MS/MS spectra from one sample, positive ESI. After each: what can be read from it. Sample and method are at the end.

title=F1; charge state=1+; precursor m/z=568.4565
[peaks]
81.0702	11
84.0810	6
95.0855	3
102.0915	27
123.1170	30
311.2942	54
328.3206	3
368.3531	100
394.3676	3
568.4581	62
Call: Ion C33H62NO6+, likely [M+H]+ of C33H61NO6; structure open. It comes off at 5.7 min.
Peak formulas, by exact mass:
  81.0702 = C6H9+
  84.0810 = C5H10N+
  102.0915 = C5H12NO+
  123.1170 = C9H15+
  311.2942 = C20H39O2+
  368.3531 = C23H46NO2+
  568.4581 = C33H62NO6+ precursor
Chance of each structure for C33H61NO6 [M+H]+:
  CCCCCCCCCCCCCCCCCC(=O)OCCN1C(C)(C)CC(OC(=O)CCC(=O)O)CC1(C)C (in silico), p=22%
  other, p=78%

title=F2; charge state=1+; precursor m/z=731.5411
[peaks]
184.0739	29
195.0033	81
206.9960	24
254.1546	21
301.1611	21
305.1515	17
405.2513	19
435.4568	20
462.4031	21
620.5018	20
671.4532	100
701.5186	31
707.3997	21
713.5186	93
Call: Not annotated. It comes off at 5.8 min.

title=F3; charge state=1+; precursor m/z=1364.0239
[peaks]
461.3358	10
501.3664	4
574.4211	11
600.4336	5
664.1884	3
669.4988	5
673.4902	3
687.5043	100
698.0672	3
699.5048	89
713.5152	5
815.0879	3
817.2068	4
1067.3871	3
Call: Unassigned. It comes off at 5.8 min.

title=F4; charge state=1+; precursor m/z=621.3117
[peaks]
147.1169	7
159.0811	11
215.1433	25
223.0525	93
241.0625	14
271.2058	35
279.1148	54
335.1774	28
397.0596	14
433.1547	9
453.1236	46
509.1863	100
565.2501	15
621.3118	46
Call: Ion C33H51O7P2+, likely [M+H]+ of C33H50O7P2; structure open. It comes off at 5.9 min.
Peak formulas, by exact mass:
  147.1169 = C11H15+
  159.0811 = C11H11O+
  215.1433 = C15H19O+
  223.0525 = C11H12O3P+
  241.0625 = C11H14O4P+
  271.2058 = C19H27O+
  279.1148 = C15H20O3P+
  335.1774 = C19H28O3P+
  397.0596 = C17H19O7P2+
  433.1547 = C19H31O7P2+
  453.1236 = C21H27O7P2+
  509.1863 = C25H35O7P2+
  565.2501 = C29H43O7P2+ (C4H8 lost)
  621.3118 = C33H51O7P2+ precursor
Chance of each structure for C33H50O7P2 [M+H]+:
  CC(C)(C)c1ccc(OP2OCC3(CO2)COP(=O)(Oc2ccc(C(C)(C)C)cc2C(C)(C)C)OC3)c(C(C)(C)C)c1, p=30%
  CC(C)(C)c1ccc(OP2(=O)OCC3(CO2)COP(=O)(c2ccc(C(C)(C)C)cc2C(C)(C)C)OC3)c(C(C)(C)C)c1 (in silico), p=4%
  other, p=66%

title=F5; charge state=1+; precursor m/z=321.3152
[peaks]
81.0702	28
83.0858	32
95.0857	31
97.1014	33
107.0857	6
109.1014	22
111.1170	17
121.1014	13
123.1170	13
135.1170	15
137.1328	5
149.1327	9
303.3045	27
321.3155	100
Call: Composition C22H41O+; not identified further. Class: Fatty Acyls. It comes off at 6.2 min.
Peak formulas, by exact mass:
  81.0702 = C6H9+
  83.0858 = C6H11+
  95.0857 = C7H11+
  97.1014 = C7H13+
  107.0857 = C8H11+
  109.1014 = C8H13+
  111.1170 = C8H15+
  121.1014 = C9H13+
  123.1170 = C9H15+
  135.1170 = C10H15+
  137.1328 = C10H17+
  149.1327 = C11H17+
  303.3045 = C22H39+ (H2O lost)
  321.3155 = C22H41O+ precursor

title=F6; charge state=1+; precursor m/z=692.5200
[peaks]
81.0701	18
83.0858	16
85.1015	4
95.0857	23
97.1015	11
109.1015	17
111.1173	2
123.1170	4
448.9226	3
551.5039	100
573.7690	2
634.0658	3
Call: phosphatidylethanolamine; PE 32:0; C37H74NO8P; [M+H]+. Only the total of carbons and double bonds is known. It comes off at 6.2 min.
Peak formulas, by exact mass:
  81.0701 = C6H9+
  83.0858 = C6H11+
  85.1015 = C6H13+
  95.0857 = C7H11+
  97.1015 = C7H13+
  109.1015 = C8H13+
  123.1170 = C9H15+
  551.5039 = C35H67O4+

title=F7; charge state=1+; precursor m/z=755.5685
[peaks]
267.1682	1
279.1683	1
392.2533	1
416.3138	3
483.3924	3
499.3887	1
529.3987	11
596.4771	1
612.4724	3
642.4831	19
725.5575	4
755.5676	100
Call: No annotation. It comes off at 6.2 min.

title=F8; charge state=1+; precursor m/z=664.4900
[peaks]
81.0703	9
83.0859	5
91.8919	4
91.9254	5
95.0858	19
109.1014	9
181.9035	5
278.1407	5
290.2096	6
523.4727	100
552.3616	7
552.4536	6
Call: [M+H]+ of PE 30:0, C35H70NO8P (rule-based lipid annotation). Only the total of carbons and double bonds is known. It comes off at 6.3 min.
Peak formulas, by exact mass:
  81.0703 = C6H9+
  83.0859 = C6H11+
  95.0858 = C7H11+
  109.1014 = C8H13+
  523.4727 = C33H63O4+
  552.4536 = C33H63NO3P+

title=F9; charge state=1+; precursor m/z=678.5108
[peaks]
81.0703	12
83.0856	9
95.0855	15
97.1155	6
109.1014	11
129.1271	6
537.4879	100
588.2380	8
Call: PE 31:0, C36H72NO8P, [M+H]+; phosphatidylethanolamine by its class-specific fragments. It comes off at 6.3 min.
Peak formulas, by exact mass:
  81.0703 = C6H9+
  83.0856 = C6H11+
  95.0855 = C7H11+
  109.1014 = C8H13+
  129.1271 = C8H17O+
  537.4879 = C34H65O4+

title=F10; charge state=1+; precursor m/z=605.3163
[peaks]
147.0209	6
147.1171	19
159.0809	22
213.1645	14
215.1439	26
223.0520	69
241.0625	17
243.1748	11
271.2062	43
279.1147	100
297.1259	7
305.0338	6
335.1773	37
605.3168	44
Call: Level 2: Bis (2,4-di-tert-butylphenyl) pentaerythritol diphosphite | C33H50O6P2 | [M+H]+ | CC(C)(C)c1ccc(OP2OCC3(CO2)COP(Oc2ccc(C(C)(C)C)cc2C(C)(C)C)OC3)c(C(C)(C)C)c1. It comes off at 6.5 min.
Peak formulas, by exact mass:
  159.0809 = C11H11O+
  213.1645 = C16H21+
  215.1439 = C15H19O+
  223.0520 = C11H12O3P+
  243.1748 = C17H23O+
  271.2062 = C19H27O+
  279.1147 = C15H20O3P+
  335.1773 = C19H28O3P+
  605.3168 = C33H51O6P2+ precursor

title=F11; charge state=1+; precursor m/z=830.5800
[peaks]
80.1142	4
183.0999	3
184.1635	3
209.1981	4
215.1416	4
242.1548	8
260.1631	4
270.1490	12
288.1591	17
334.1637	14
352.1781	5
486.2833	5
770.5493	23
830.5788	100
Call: Not annotated. It comes off at 6.5 min.

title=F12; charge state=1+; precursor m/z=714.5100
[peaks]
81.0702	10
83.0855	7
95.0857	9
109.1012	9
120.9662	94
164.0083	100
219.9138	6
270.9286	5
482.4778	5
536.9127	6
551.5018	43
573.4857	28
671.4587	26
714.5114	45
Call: Ion C37H74NNaO8P+, likely [M+Na]+ of C37H74NO8P; structure open. Class: Glycerophospholipids. It comes off at 6.5 min.
Peak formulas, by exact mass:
  81.0702 = C6H9+
  83.0855 = C6H11+
  95.0857 = C7H11+
  109.1012 = C8H13+
  164.0083 = C2H8NNaO4P+
  551.5018 = C33H68NaO4+
  573.4857 = C35H66NaO4+
  714.5114 = C37H74NNaO8P+ precursor

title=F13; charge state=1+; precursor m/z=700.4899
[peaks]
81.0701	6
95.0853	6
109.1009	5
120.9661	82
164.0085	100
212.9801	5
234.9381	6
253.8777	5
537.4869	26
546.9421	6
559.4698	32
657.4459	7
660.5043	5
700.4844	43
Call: Ion C36H72NNaO8P+, likely [M+Na]+ of C36H72NO8P; structure open. It comes off at 7.1 min.
Peak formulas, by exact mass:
  81.0701 = C6H9+
  95.0853 = C7H11+
  109.1009 = C8H13+
  164.0085 = C2H8NNaO4P+
  559.4698 = C34H64NaO4+
  657.4459 = C34H67NaO8P+ (C2H5N lost)
  700.4844 = C36H72NNaO8P+ precursor

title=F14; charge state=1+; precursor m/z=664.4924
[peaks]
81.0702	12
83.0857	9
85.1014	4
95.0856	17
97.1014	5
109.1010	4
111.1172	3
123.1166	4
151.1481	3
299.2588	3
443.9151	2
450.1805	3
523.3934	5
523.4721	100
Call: Fragments are those of a phosphatidylethanolamine. Mass fits PE 30:0, C35H70NO8P, as [M+H]+. Only the total of carbons and double bonds is known. It comes off at 7.2 min.
Peak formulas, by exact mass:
  81.0702 = C6H9+
  83.0857 = C6H11+
  85.1014 = C6H13+
  95.0856 = C7H11+
  97.1014 = C7H13+
  123.1166 = C9H15+
  523.4721 = C33H63O4+

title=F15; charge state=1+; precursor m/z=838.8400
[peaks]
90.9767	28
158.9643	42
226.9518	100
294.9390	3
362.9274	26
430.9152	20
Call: Unassigned. It comes off at 7.4 min.

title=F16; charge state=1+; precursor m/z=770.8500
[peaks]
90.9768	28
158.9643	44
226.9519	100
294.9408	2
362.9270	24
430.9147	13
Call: Unknown. It comes off at 7.6 min.

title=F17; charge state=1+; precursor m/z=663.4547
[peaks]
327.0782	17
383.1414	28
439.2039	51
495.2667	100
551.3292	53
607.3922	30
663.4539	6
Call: [M+H]+, C42H63O4P, CC(C)(C)c1ccc(OP(=O)(Oc2ccc(C(C)(C)C)cc2C(C)(C)C)Oc2ccc(C(C)(C)C)cc2C(C)(C)C)c(C(C)(C)C)c1, Tris(2,4-di-tert-butylphenyl)phosphate [level 2] No standard was run, so an isomer is possible. It comes off at 7.7 min.
Peak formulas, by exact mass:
  383.1414 = C22H24O4P+
  439.2039 = C26H32O4P+
  495.2667 = C30H40O4P+
  551.3292 = C34H48O4P+
  607.3922 = C38H56O4P+ (C4H8 lost)
  663.4539 = C42H64O4P+ precursor

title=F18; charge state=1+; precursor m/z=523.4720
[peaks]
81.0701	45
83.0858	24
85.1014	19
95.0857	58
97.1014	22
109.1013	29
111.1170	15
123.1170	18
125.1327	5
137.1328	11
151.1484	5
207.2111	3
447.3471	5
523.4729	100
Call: Tentative composition C33H63O4+. It comes off at 7.7 min.
Peak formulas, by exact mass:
  81.0701 = C6H9+
  83.0858 = C6H11+
  85.1014 = C6H13+
  95.0857 = C7H11+
  97.1014 = C7H13+
  109.1013 = C8H13+
  111.1170 = C8H15+
  123.1170 = C9H15+
  125.1327 = C9H17+
  137.1328 = C10H17+
  151.1484 = C11H19+
  207.2111 = C15H27+
  523.4729 = C33H63O4+ precursor

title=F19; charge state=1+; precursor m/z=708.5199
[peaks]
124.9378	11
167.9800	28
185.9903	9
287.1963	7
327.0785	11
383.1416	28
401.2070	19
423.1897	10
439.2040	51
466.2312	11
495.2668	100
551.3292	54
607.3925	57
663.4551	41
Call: Unassigned. It comes off at 7.7 min.

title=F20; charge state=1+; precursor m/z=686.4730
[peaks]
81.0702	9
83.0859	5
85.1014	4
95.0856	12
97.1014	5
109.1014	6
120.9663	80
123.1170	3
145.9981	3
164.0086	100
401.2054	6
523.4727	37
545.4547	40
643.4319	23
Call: Ion C35H70NNaO8P+, likely [M+Na]+ of C35H70NO8P; structure open. Class: Glycerophospholipids. It comes off at 7.7 min.
Peak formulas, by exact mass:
  81.0702 = C6H9+
  83.0859 = C6H11+
  95.0856 = C7H11+
  97.1014 = C7H13+
  109.1014 = C8H13+
  164.0086 = C2H8NNaO4P+
  401.2054 = C18H35NaO6P+
  545.4547 = C33H62NaO4+
  643.4319 = C33H65NaO8P+ (C2H5N lost)

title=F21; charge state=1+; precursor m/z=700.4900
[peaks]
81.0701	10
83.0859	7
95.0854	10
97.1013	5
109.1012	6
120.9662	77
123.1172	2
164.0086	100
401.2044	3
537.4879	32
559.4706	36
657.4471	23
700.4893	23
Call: Ion C36H72NNaO8P+, likely [M+Na]+ of C36H72NO8P; structure open. It comes off at 7.7 min.
Peak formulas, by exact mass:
  81.0701 = C6H9+
  83.0859 = C6H11+
  95.0854 = C7H11+
  97.1013 = C7H13+
  109.1012 = C8H13+
  164.0086 = C2H8NNaO4P+
  559.4706 = C34H64NaO4+
  657.4471 = C34H67NaO8P+ (C2H5N lost)
  700.4893 = C36H72NNaO8P+ precursor

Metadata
Source: Bacillus subtilis
Mass spectrometer: Q Exactive
Medium: LB
Study: Bacilus subtilis fungus interaction II
Repository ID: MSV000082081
